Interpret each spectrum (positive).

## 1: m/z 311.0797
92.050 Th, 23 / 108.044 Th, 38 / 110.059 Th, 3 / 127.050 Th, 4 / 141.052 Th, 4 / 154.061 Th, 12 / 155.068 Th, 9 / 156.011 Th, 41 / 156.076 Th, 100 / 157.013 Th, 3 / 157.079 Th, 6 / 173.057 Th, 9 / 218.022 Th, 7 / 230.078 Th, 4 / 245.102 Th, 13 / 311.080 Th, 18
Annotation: Composition C12H15N4O4S+; not identified further. Class: Benzene and substituted derivatives. Estimated probability 1.00. tR 231 s.
Peaks:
311.080 C12H15N4O4S+ precursor
245.102 C12H13N4O2+
173.057 C6H9N2O4+
156.076 C6H10N3O2+
156.011 C6H6NO2S+
154.061 C6H8N3O2+
127.050 C5H7N2O2+
108.044 C6H6NO+
92.050 C6H6N+

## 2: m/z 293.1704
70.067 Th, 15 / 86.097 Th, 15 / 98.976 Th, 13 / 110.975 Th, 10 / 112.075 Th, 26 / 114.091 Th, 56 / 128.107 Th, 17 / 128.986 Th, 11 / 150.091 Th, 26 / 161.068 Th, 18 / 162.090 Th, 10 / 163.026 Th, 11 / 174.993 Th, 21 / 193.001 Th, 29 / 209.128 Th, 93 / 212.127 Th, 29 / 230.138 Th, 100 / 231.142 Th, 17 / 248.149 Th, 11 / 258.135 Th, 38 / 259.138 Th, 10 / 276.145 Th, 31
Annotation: Composition C12H25N2O6+; not identified further. Estimated probability 0.97. tR 21 s.
Peaks:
276.145 C12H22NO6+
258.135 C12H20NO5+
248.149 C11H22NO5+
230.138 C11H20NO4+
212.127 C11H18NO3+
209.128 C11H17N2O2+
162.090 C10H12NO+
150.091 C9H12NO+
128.107 C7H14NO+
114.091 C6H12NO+
112.075 C6H10NO+
86.097 C5H12N+
70.067 C4H8N+

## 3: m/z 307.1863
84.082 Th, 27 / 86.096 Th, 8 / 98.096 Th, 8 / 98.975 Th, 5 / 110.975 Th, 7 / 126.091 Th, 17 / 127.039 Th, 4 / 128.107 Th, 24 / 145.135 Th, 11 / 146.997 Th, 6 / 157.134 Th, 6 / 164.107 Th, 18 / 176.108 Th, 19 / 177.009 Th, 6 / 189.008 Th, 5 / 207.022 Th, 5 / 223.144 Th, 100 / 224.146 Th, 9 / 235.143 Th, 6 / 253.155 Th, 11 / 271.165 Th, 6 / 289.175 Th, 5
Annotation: C13H27N2O6+; most likely C13H26N2O6 as [M+H]+. No structure assigned. Class: Organooxygen compounds. Estimated probability 0.95. tR 20 s.
Chance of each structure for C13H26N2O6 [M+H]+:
CC(=O)NCCCCCNCC(=O)C(O)C(O)C(O)CO (in silico) (0.18)
CC(=O)NCCCCCNCC1(O)OC(CO)C(O)C1O (in silico) (0.03)
not listed (0.79)
Peaks:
289.175 C13H25N2O5+
271.165 C13H23N2O4+
253.155 C13H21N2O3+
235.143 C13H19N2O2+
223.144 C12H19N2O2+
176.108 C11H14NO+
164.107 C10H14NO+
157.134 C8H17N2O+
145.135 C7H17N2O+
128.107 C7H14NO+
127.039 C6H7O3+
126.091 C7H12NO+
98.096 C6H12N+
86.096 C5H12N+
84.082 C5H10N+

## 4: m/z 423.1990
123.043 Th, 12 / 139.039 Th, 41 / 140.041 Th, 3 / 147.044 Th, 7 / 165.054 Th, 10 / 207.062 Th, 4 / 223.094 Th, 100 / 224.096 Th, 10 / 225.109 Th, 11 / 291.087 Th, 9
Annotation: Composition C20H32NaO8+; not identified further. Estimated probability 0.95. tR 99 s.
Peaks:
291.087 C13H16NaO6+
225.109 C10H18NaO4+
207.062 C9H12NaO4+
147.044 C9H7O2+
139.039 C7H7O3+

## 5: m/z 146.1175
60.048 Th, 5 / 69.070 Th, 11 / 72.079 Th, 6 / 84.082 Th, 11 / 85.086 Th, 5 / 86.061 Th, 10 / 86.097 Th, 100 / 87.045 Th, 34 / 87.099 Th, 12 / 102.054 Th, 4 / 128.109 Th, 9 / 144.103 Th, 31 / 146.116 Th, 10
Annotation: Composition C7H16NO2+; not identified further. Estimated probability 1.00. tR 16 s.
Peaks:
146.116 C7H16NO2+ precursor
128.109 C7H14NO+
102.054 C4H8NO2+
87.045 C4H7O2+
86.097 C5H12N+
86.061 C4H8NO+
84.082 C5H10N+
72.079 C4H10N+
69.070 C5H9+

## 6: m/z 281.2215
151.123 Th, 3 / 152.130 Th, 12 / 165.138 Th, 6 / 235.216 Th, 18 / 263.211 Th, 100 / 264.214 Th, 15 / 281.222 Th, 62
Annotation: Best ion formula, uncertain: C16H29N2O2+. Estimated probability 0.50. tR 246 s.
Peaks:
281.222 C16H29N2O2+ precursor
263.211 C16H27N2O+
235.216 C15H27N2+
165.138 C10H17N2+

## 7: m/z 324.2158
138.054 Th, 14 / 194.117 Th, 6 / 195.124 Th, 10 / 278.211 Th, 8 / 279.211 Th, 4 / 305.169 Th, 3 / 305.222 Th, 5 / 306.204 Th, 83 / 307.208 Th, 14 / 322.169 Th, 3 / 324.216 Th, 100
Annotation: C18H30NO4+; most likely C18H29NO4 as [M+H]+. No structure assigned. Estimated probability 0.97. tR 255 s.
Peaks:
324.216 C18H30NO4+ precursor
306.204 C18H28NO3+
278.211 C17H28NO2+
194.117 C11H16NO2+
138.054 C7H8NO2+

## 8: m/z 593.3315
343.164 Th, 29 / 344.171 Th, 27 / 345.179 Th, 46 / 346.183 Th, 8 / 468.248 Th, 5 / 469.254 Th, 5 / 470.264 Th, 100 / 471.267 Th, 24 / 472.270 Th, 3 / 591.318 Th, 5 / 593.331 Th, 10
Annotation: C33H45N4O6+; most likely C33H44N4O6 as [M+H]+. No structure assigned. Estimated probability 0.99. tR 246 s.
Chance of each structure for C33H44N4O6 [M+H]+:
Urobilinogen, CCC1=C(C)C(Cc2[nH]c(Cc3[nH]c(CC4NC(=O)C(C)=C4CC)c(C)c3CCC(=O)O)c(CCC(=O)O)c2C)NC1=O (0.49)
CCC1=C(C)C(Cc2[nH]c(Cc3[nH]c(CC4NC(=O)C(CC)=C4C)c(C)c3CCC(=O)O)c(CCC(=O)O)c2C)NC1=O (0.03)
CCC=C(C)C(Cc1[nH]c(C=C2N=C(CC3NC(=O)C(C)=C3CC)C(C)=C2CCC(=O)O)c(CCC(=O)O)c1C)NC=O (0.03)
not listed (0.45)
Peaks:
593.331 C33H45N4O6+ precursor
470.264 C26H36N3O5+
468.248 C26H34N3O5+

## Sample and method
Organism or sample type: Homo sapiens
Instrument: impact
Material: Stool
Method: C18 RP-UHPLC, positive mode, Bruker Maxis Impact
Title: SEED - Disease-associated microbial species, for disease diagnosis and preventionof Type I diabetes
